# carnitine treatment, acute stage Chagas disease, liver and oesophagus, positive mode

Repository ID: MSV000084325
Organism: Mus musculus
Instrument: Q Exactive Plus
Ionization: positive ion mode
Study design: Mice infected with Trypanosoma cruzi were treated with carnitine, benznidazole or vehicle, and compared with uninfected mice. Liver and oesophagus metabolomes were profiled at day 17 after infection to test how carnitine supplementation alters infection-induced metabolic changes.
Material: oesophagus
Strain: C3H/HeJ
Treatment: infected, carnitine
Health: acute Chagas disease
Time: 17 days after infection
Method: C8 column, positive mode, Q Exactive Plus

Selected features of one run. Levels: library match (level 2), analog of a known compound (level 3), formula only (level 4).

{"spectrum_id": "F1", "selected_ion_mz": 136.0758, "precursor_charge": "1+", "rt_sec": 402, "mzs": [55.0185, 55.9351, 56.9655, 67.0548, 78.9502, 79.0547, 80.0499, 81.0703, 82.0656, 84.9601, 91.0545, 92.0497, 92.0581, 93.0703, 94.0405, 94.0654, 95.0495, 95.0861, 96.0447, 97.0080, 107.0495, 107.0858, 109.0648, 109.0758, 110.0602, 114.9709, 118.0651, 119.0355, 119.0490, 119.0688, 120.0448, 125.0192, 128.9506, 134.0599, 134.0711, 136.0753], "intensities": [30, 123, 44, 66, 68, 127, 66, 131, 30, 31, 1000, 42, 61, 82, 40, 35, 42, 54, 30, 36, 73, 47, 107, 61, 199, 229, 360, 56, 89, 28, 63, 56, 119, 56, 31, 243], "annotation": ["", "", "", "C5H7+ (loss of C3H3NO)", "", "C6H7+ (loss of C2H3NO)", "C5H6N+ (loss of C3H4O)", "C6H9+ (loss of C2HNO)", "", "", "C7H7+ (loss of CH3NO)", "C6H6N+ (loss of C2H4O)", "", "C7H9+ (loss of HNCO)", "", "", "C6H7O+ (loss of C2H3N)", "", "", "", "C7H7O+ (loss of CH3N)", "", "C7H9O+ (loss of HCN)", "", "C6H8NO+ (loss of C2H2)", "", "C8H8N+ (loss of H2O)", "", "C8H7O+ (loss of NH3)", "", "C7H6NO+ (loss of CH4)", "", "", "", "", "C8H10NO+ precursor"]}
ID: The ion is C8H10NO+. (p = 0.99)

{"spectrum_id": "F2", "selected_ion_mz": 279.1588, "precursor_charge": "1+", "rt_sec": 404, "mzs": [55.0550, 55.9352, 57.0706, 67.0548, 69.0705, 71.0861, 79.0547, 81.0703, 83.0860, 84.9602, 91.0545, 93.0702, 95.0859, 105.0700, 109.1015, 117.0701, 121.0285, 121.1011, 149.0232, 167.0339, 200.9185, 201.9205, 203.9382, 213.9224, 218.9293, 228.9137, 233.1321, 234.9511, 236.9404, 238.9354, 254.9101, 255.9105, 256.9079, 272.9205, 274.9177, 279.1579], "intensities": [74, 119, 246, 188, 130, 113, 215, 219, 75, 292, 166, 84, 204, 144, 103, 124, 76, 89, 1000, 179, 219, 72, 76, 220, 114, 136, 76, 130, 125, 112, 538, 120, 214, 256, 176, 89], "annotation": ["C4H7+", "", "C4H9+", "C5H7+", "C5H9+", "C5H11+", "C6H7+", "C6H9+", "C6H11+", "", "C7H7+", "C7H9+", "C7H11+", "C8H9+", "C8H13+", "C9H9+", "C7H5O2+", "C9H13+", "C8H5O3+", "C8H7O4+", "", "", "", "", "", "", "", "", "", "", "", "", "", "", "", "C16H23O4+ precursor"]}
ID: The ion is C16H23O4+. (p = 1.00).
Chance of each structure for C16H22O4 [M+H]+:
Dibutyl phthalate, CCCCOC(=O)c1ccccc1C(=O)OCCCC, p=11%
Diisobutyl phthalate, CC(C)COC(=O)c1ccccc1C(=O)OCC(C)C, p=4%
Octyl hydrogen phthalate, CCCCCCCCOC(=O)c1ccccc1C(=O)O, p=4%
other, p=81%

{"spectrum_id": "F3", "selected_ion_mz": 123.0555, "precursor_charge": "1+", "rt_sec": 404, "mzs": [53.0392, 56.9654, 67.0547, 78.0344, 79.0547, 80.0499, 81.0533, 81.0703, 83.0608, 94.0654, 95.0494, 95.0858, 96.0447, 97.0077, 97.0398, 100.0245, 105.0449, 105.0701, 106.0290, 107.0606, 123.0553], "intensities": [16, 10, 15, 12, 23, 219, 11, 20, 9, 8, 169, 8, 154, 7, 9, 9, 7, 76, 13, 7, 1000], "annotation": ["C4H5+ (loss of C2H2N2O)", "", "", "C5H4N+ (loss of CH3NO)", "", "C5H6N+ (loss of HNCO)", "", "", "", "", "", "", "C5H6NO+ (loss of HCN)", "", "", "", "C6H5N2+ (loss of H2O)", "", "C6H4NO+ (loss of NH3)", "", "C6H7N2O+ precursor"]}
ID: C6H6N2O, [M+H]+: Nicotinamide or an isomer (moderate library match). NC(=O)c1cccnc1 Could also be Isonicotinamide (NC(=O)c1ccncc1). Belongs to Organoheterocyclic compounds > Pyridines and derivatives.

{"spectrum_id": "F4", "selected_ion_mz": 313.1432, "precursor_charge": "1+", "rt_sec": 405, "mzs": [57.0706, 65.0392, 67.0549, 71.0862, 81.0703, 83.0859, 84.9602, 91.0546, 92.0578, 95.0857, 109.1014, 149.0233, 192.9103, 260.9319, 266.9084, 270.9165, 288.9272, 311.2549], "intensities": [68, 20, 20, 29, 45, 25, 85, 1000, 80, 61, 26, 378, 29, 65, 20, 26, 135, 27], "annotation": ["C4H9+", "", "", "", "C6H9+", "", "", "C7H7+", "", "C7H11+", "", "C8H5O3+", "", "", "", "", "", ""]}
ID: Benzyl butyl phthalate, CCCCOC(=O)c1ccccc1C(=O)OCc1ccccc1 or a close isomer (C19H20O4, [M+H]+). Likely class: Benzene and substituted derivatives. (p = 0.92).
Chance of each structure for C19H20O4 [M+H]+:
Benzyl butyl phthalate, CCCCOC(=O)c1ccccc1C(=O)OCc1ccccc1, p=45%
other, p=55%

{"spectrum_id": "F5", "selected_ion_mz": 128.0708, "precursor_charge": "1+", "rt_sec": 407, "mzs": [55.0185, 55.0549, 56.0502, 57.0454, 70.0656, 71.0497, 74.0241, 78.9974, 81.0341, 81.0702, 82.0290, 82.0655, 83.0495, 84.0448, 84.0812, 84.9601, 86.0604, 97.0078, 100.0759, 109.0285, 109.0398, 110.0238, 120.0234, 128.0705], "intensities": [29, 60, 49, 71, 34, 36, 39, 35, 21, 24, 26, 272, 21, 1000, 75, 86, 24, 123, 57, 31, 60, 212, 39, 143], "annotation": ["", "C4H7+ (loss of C2H3NO2)", "C3H6N+ (loss of C3H4O2)", "", "", "", "", "", "", "", "", "C5H8N+ (loss of CH2O2)", "", "C4H6NO+ (loss of C2H4O)", "C5H10N+ (loss of CO2)", "", "", "", "C5H10NO+ (loss of CO)", "", "", "", "", "C6H10NO2+ precursor"]}
ID: The ion is C6H10NO2+. (p = 1.00)
